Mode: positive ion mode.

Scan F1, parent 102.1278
56.050 = 21 | 57.070 = 11 [C4H9+ (loss of C2H7N)] | 58.065 = 113 [C3H8N+ (loss of C3H8)] |
72.081 = 25 [C4H10N+ (loss of C2H6)] | 74.024 = 89 | 74.060 = 54 |
74.096 = 157 [C4H12N+ (loss of C2H4)] | 84.044 = 19 | 85.028 = 9 |
102.128 = 999 [C6H16N+ (precursor)]
-> Likely formula C6H15N ([M+H]+, ion C6H16N+). Likely class: Organonitrogen compounds. Confidence 0.99. Observed at 798 s.
Possible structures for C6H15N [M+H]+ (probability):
- 0.57 Triethylamine, CCN(CC)CC
- 0.04 hexylamine, CCCCCCN
- 0.39 none of these

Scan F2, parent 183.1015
95.086 = 219 [C7H11+ (loss of C3H4O3)] | 99.044 = 190 [C5H7O2+ (loss of C5H8O)] | 109.065 = 119 [C7H9O+ (loss of C3H6O2)] |
109.101 = 223 [C8H13+ (loss of C2H2O3)] | 119.086 = 180 [C9H11+ (loss of CH2O2 + H2O)] | 123.081 = 557 [C8H11O+ (loss of C2H4O2)] |
137.096 = 632 [C9H13O+ (loss of CH2O2)] | 151.021 = 140 | 151.039 = 167 |
155.086 = 159 | 165.075 = 191 | 165.091 = 529 [C10H13O2+ (loss of H2O)] |
169.086 = 122 [C9H13O3+ (loss of CH2)] | 183.102 = 999 [C10H15O3+ (precursor)]
-> Likely formula C10H14O3 ([M+H]+, ion C10H15O3+). Confidence 0.80. Observed at 799 s.

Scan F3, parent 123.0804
55.054 = 16 [C4H7+ (loss of C4H4O)] | 57.070 = 14 [C4H9+ (loss of C4H2O)] | 67.054 = 138 [C5H7+ (loss of C3H4O)] |
79.054 = 40 [C6H7+ (loss of C2H4O)] | 81.034 = 13 [C5H5O+ (loss of C3H6)] | 81.070 = 254 [C6H9+ (loss of C2H2O)] |
93.070 = 37 [C7H9+ (loss of CH2O)] | 95.049 = 60 [C6H7O+ (loss of C2H4)] | 95.086 = 190 [C7H11+ (loss of CO)] |
105.070 = 30 [C8H9+ (loss of H2O)] | 106.944 = 29 | 108.057 = 36 [C7H8O+•] |
108.959 = 17 | 123.081 = 999 [C8H11O+ (precursor)]
-> Ion formula C8H11O+; adduct and structure open. Likely class: Phenols. Confidence 1.00. Observed at 799 s.

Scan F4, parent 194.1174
55.054 = 75 [C4H7+] | 69.070 = 44 [C5H9+] | 97.101 = 211 [C7H13+ (loss of C4H3NO2)] |
98.060 = 102 [C5H8NO+ (loss of C6H8O)] | 109.065 = 29 [C7H9O+ (loss of C4H7NO)] | 110.060 = 33 [C6H8NO+ (loss of C5H8O)] |
124.076 = 29 [C7H10NO+ (loss of C4H6O)] | 124.112 = 248 [C8H14N+ (loss of C3H2O2)] | 138.128 = 428 [C9H16N+ (loss of C2O2)] |
152.071 = 45 [C8H10NO2+ (loss of C3H6)] | 152.107 = 207 [C9H14NO+ (loss of C2H2O)] | 166.123 = 401 [C10H16NO+ (loss of CO)] |
176.071 = 31 | 194.118 = 999 [C11H16NO2+ (precursor)]
-> Ion formula C11H16NO2+; adduct and structure open. Confidence 0.92. Observed at 800 s.

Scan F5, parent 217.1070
55.054 = 47 [C4H7+] | 83.049 = 67 [C5H7O+] | 83.086 = 56 [C6H11+] |
85.065 = 54 [C5H9O+] | 101.060 = 46 [C5H9O2+] | 111.044 = 249 [C6H7O2+] |
127.075 = 42 [C7H11O2+ (loss of C3H6O3)] | 129.055 = 81 [C6H9O3+ (loss of C4H8O2)] | 155.070 = 999 [C8H11O3+ (loss of C2H6O2)] |
157.101 = 44 | 171.117 = 71 | 173.081 = 252 [C8H13O4+ (loss of C2H4O)] |
199.097 = 56 [C10H15O4+ (loss of H2O)] | 217.106 = 707 [C10H17O5+ (precursor)]
-> Ion formula C10H17O5+; adduct and structure open. Confidence 0.99. Observed at 801 s.

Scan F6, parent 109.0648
53.039 = 36 [C4H5+ (loss of C3H4O)] | 55.055 = 54 [C4H7+ (loss of C3H2O)] | 67.054 = 742 [C5H7+ (loss of C2H2O)] |
69.070 = 32 | 79.054 = 165 [C6H7+ (loss of CH2O)] | 81.034 = 34 [C5H5O+ (loss of C2H4)] |
81.070 = 468 [C6H9+ (loss of CO)] | 91.054 = 51 [C7H7+ (loss of H2O)] | 94.041 = 140 [C6H6O+•] |
95.049 = 38 [C6H7O+ (loss of CH2)] | 107.049 = 37 | 109.065 = 999 [C7H9O+ (precursor)]
-> Ion formula C7H9O+; adduct and structure open. Confidence 1.00. Observed at 801 s.

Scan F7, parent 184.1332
79.054 = 116 [C6H7+] | 83.086 = 128 [C6H11+] | 93.070 = 130 [C7H9+ (loss of C3H9NO2)] |
107.086 = 174 [C8H11+ (loss of C2H7NO2)] | 121.101 = 596 [C9H13+ (loss of CH5NO2)] | 124.112 = 120 [C8H14N+ (loss of C2H4O2)] |
126.092 = 305 [C7H12NO+ (loss of C3H6O)] | 131.086 = 105 [C10H11+ (loss of 2 H2O + NH3)] | 138.091 = 125 [C8H12NO+ (loss of C2H6O)] |
139.112 = 114 [C9H15O+ (loss of CH3NO)] | 149.096 = 219 [C10H13O+ (loss of H2O + NH3)] | 166.123 = 171 [C10H16NO+ (loss of H2O)] |
167.107 = 112 [C10H15O2+ (loss of NH3)] | 184.133 = 999 [C10H18NO2+ (precursor)]
-> Ion formula C10H18NO2+; adduct and structure open. Confidence 0.98. Observed at 802 s.

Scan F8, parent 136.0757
91.054 = 71 [C7H7+ (loss of CH3NO)] | 94.065 = 142 [C6H8N+ (loss of C2H2O)] | 118.065 = 935 [C8H8N+ (loss of H2O)] |
136.076 = 999 [C8H10NO+ (precursor)]
-> Ion formula C8H10NO+; adduct and structure open. Confidence 1.00. Observed at 803 s.

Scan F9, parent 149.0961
55.018 = 41 [C3H3O+ (loss of C7H10)] | 79.054 = 77 [C6H7+ (loss of C4H6O)] | 91.054 = 55 [C7H7+ (loss of C3H6O)] |
93.070 = 176 [C7H9+ (loss of C3H4O)] | 105.034 = 25 [C7H5O+ (loss of C3H8)] | 105.070 = 63 [C8H9+ (loss of C2H4O)] |
107.049 = 62 [C7H7O+ (loss of C3H6)] | 107.086 = 87 [C8H11+ (loss of C2H2O)] | 121.029 = 101 |
121.065 = 139 [C8H9O+ (loss of C2H4)] | 121.101 = 134 [C9H13+ (loss of CO)] | 131.049 = 29 |
131.086 = 108 [C10H11+ (loss of H2O)] | 149.096 = 999 [C10H13O+ (precursor)]
-> Ion formula C10H13O+; adduct and structure open. Confidence 1.00. Observed at 806 s.

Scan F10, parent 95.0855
55.054 = 185 [C4H7+ (loss of C3H4)] | 65.039 = 59 [C5H5+ (loss of C2H6)] | 67.054 = 746 [C5H7+ (loss of C2H4)] |
93.070 = 117 | 95.086 = 999 [C7H11+ (precursor)]
-> Ion formula C7H11+; adduct and structure open. Confidence 1.00. Observed at 807 s.

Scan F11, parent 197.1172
93.070 = 56 [C7H9+] | 107.086 = 192 [C8H11+ (loss of C3H6O3)] | 133.101 = 149 [C10H13+ (loss of CH2O2 + H2O)] |
135.117 = 443 [C10H15+ (loss of CH2O3)] | 137.096 = 70 [C9H13O+ (loss of C2H4O2)] | 151.112 = 67 [C10H15O+ (loss of CH2O2)] |
161.096 = 194 [C11H13O+ (loss of 2 H2O)] | 165.091 = 43 | 179.107 = 897 [C11H15O2+ (loss of H2O)] |
180.063 = 42 | 180.138 = 36 | 183.102 = 41 |
197.117 = 999 [C11H17O3+ (precursor)]
-> Putatively Loliolide (C11H16O3, [M+H]+): CC1(C)CC(O)CC2(C)OC(=O)C=C12. Belongs to Benzofurans. Observed at 808 s.

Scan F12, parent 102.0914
56.050 = 65 [C3H6N+ (loss of C2H6O)] | 57.070 = 36 [C4H9+ (loss of CH3NO)] | 58.065 = 350 [C3H8N+ (loss of C2H4O)] |
72.081 = 79 [C4H10N+ (loss of CH2O)] | 74.024 = 255 | 74.060 = 182 [C3H8NO+ (loss of C2H4)] |
74.097 = 500 [C4H12N+ (loss of CO)] | 84.045 = 62 | 85.029 = 25 |
102.092 = 999 [C5H12NO+ (precursor)]
-> Ion formula C5H12NO+; adduct and structure open. Confidence 1.00. Observed at 808 s.

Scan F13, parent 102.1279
56.050 = 22 | 57.070 = 11 [C4H9+ (loss of C2H7N)] | 58.065 = 119 [C3H8N+ (loss of C3H8)] |
72.081 = 26 [C4H10N+ (loss of C2H6)] | 74.024 = 83 | 74.060 = 55 |
74.096 = 166 [C4H12N+ (loss of C2H4)] | 84.044 = 17 | 85.028 = 8 |
102.128 = 999 [C6H16N+ (precursor)]
-> Likely formula C6H15N ([M+H]+, ion C6H16N+). Likely class: Organonitrogen compounds. Confidence 0.99. Observed at 809 s.
Possible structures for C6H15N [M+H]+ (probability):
- 0.57 Triethylamine, CCN(CC)CC
- 0.04 hexylamine, CCCCCCN
- 0.39 none of these

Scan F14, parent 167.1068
79.054 = 128 [C6H7+ (loss of C4H8O2)] | 93.070 = 247 [C7H9+ (loss of C3H6O2)] | 107.086 = 487 [C8H11+ (loss of C2H4O2)] |
109.065 = 111 [C7H9O+ (loss of C3H6O)] | 121.065 = 124 [C8H9O+ (loss of C2H6O)] | 121.101 = 630 [C9H13+ (loss of CH2O2)] |
125.060 = 96 [C7H9O2+ (loss of C3H6)] | 125.096 = 127 [C8H13O+ (loss of C2H2O)] | 131.086 = 115 [C10H11+ (loss of 2 H2O)] |
139.075 = 120 [C8H11O2+ (loss of C2H4)] | 149.060 = 103 | 149.096 = 440 [C10H13O+ (loss of H2O)] |
151.993 = 236 | 167.107 = 999 [C10H15O2+ (precursor)]
-> Ion formula C10H15O2+; adduct and structure open. Confidence 1.00. Observed at 809 s.

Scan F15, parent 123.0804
55.054 = 26 [C4H7+ (loss of C4H4O)] | 57.070 = 26 [C4H9+ (loss of C4H2O)] | 67.054 = 140 [C5H7+ (loss of C3H4O)] |
79.054 = 37 [C6H7+ (loss of C2H4O)] | 81.070 = 415 [C6H9+ (loss of C2H2O)] | 93.070 = 30 [C7H9+ (loss of CH2O)] |
95.049 = 70 [C6H7O+ (loss of C2H4)] | 95.086 = 186 [C7H11+ (loss of CO)] | 105.070 = 40 [C8H9+ (loss of H2O)] |
106.944 = 21 | 108.057 = 45 [C7H8O+•] | 123.081 = 999 [C8H11O+ (precursor)]
-> Ion formula C8H11O+; adduct and structure open. Likely class: Phenols. Confidence 1.00. Observed at 810 s.

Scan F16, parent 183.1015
95.086 = 242 [C7H11+ (loss of C3H4O3)] | 99.044 = 215 [C5H7O2+ (loss of C5H8O)] | 109.101 = 224 [C8H13+ (loss of C2H2O3)] |
119.086 = 146 [C9H11+ (loss of CH2O2 + H2O)] | 123.081 = 469 [C8H11O+ (loss of C2H4O2)] | 123.117 = 400 |
137.096 = 541 [C9H13O+ (loss of CH2O2)] | 151.021 = 156 | 151.039 = 207 |
151.075 = 110 [C9H11O2+ (loss of CH4O)] | 155.086 = 123 | 155.107 = 113 [C9H15O2+ (loss of CO)] |
165.091 = 468 [C10H13O2+ (loss of H2O)] | 183.102 = 999 [C10H15O3+ (precursor)]
-> Likely formula C10H14O3 ([M+H]+, ion C10H15O3+). Confidence 0.81. Observed at 810 s.

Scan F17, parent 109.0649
53.039 = 59 [C4H5+ (loss of C3H4O)] | 55.054 = 63 [C4H7+ (loss of C3H2O)] | 67.054 = 860 [C5H7+ (loss of C2H2O)] |
69.070 = 37 | 79.054 = 183 [C6H7+ (loss of CH2O)] | 81.034 = 105 [C5H5O+ (loss of C2H4)] |
81.070 = 518 [C6H9+ (loss of CO)] | 91.054 = 55 [C7H7+ (loss of H2O)] | 94.041 = 140 [C6H6O+•] |
109.065 = 999 [C7H9O+ (precursor)]
-> Ion formula C7H9O+; adduct and structure open. Confidence 1.00. Observed at 813 s.

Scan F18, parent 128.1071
55.055 = 74 [C4H7+ (loss of C3H7NO)] | 57.070 = 12 [C4H9+ (loss of C3H5NO)] | 58.029 = 18 [C2H4NO+ (loss of C5H10)] |
69.070 = 42 [C5H9+ (loss of C2H5NO)] | 72.044 = 14 [C3H6NO+ (loss of C4H8)] | 72.081 = 11 [C4H10N+ (loss of C3H4O)] |
82.065 = 51 [C5H8N+ (loss of C2H6O)] | 83.086 = 180 [C6H11+ (loss of CH3NO)] | 86.097 = 26 [C5H12N+ (loss of C2H2O)] |
96.045 = 11 | 100.076 = 22 [C5H10NO+ (loss of C2H4)] | 110.097 = 49 [C7H12N+ (loss of H2O)] |
111.081 = 22 [C7H11O+ (loss of NH3)] | 128.107 = 999 [C7H14NO+ (precursor)]
-> Ion formula C7H14NO+; adduct and structure open. Confidence 1.00. Observed at 814 s.

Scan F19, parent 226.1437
72.045 = 317 [C3H6NO+] | 91.055 = 164 [C7H7+] | 95.086 = 179 [C7H11+] |
120.056 = 163 | 135.117 = 344 [C10H15+ (loss of C2H5NO3)] | 152.107 = 232 [C9H14NO+ (loss of C3H6O2)] |
163.112 = 783 [C11H15O+ (loss of CH5NO2)] | 166.123 = 183 [C10H16NO+ (loss of C2H4O2)] | 180.102 = 275 [C10H14NO2+ (loss of C2H6O)] |
181.123 = 301 [C11H17O2+ (loss of CH3NO)] | 194.118 = 999 [C11H16NO2+ (loss of CH4O)] | 208.133 = 307 [C12H18NO2+ (loss of H2O)] |
209.118 = 161 [C12H17O3+ (loss of NH3)] | 226.144 = 838 [C12H20NO3+ (precursor)]
-> Ion formula C12H20NO3+; adduct and structure open. Confidence 0.99. Observed at 814 s.

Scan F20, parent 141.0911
55.055 = 95 [C4H7+ (loss of C4H6O2)] | 57.070 = 156 [C4H9+ (loss of C4H4O2)] | 67.054 = 177 [C5H7+ (loss of C3H6O2)] |
69.070 = 99 [C5H9+ (loss of C3H4O2)] | 71.013 = 122 [C3H3O2+ (loss of C5H10)] | 81.034 = 119 [C5H5O+ (loss of C3H8O)] |
81.070 = 155 [C6H9+ (loss of C2H4O2)] | 85.065 = 91 [C5H9O+ (loss of C3H4O)] | 95.049 = 196 [C6H7O+ (loss of C2H6O)] |
95.086 = 947 [C7H11+ (loss of CH2O2)] | 99.044 = 122 [C5H7O2+ (loss of C3H6)] | 113.060 = 103 [C6H9O2+ (loss of C2H4)] |
123.081 = 419 [C8H11O+ (loss of H2O)] | 141.091 = 999 [C8H13O2+ (precursor)]
-> Ion formula C8H13O2+; adduct and structure open. Confidence 1.00. Observed at 815 s.
Possible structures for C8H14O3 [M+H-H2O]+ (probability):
- 0.10 4-keto-n-caprylic acid, CCCCC(=O)CCC(=O)O
- 0.90 none of these

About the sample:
Instrument: Q Exactive HF
Material: river surface water
Setting: river, Luxembourg monitoring
Method: LC-HRMS Q Exactive HF, positive mode
Extract: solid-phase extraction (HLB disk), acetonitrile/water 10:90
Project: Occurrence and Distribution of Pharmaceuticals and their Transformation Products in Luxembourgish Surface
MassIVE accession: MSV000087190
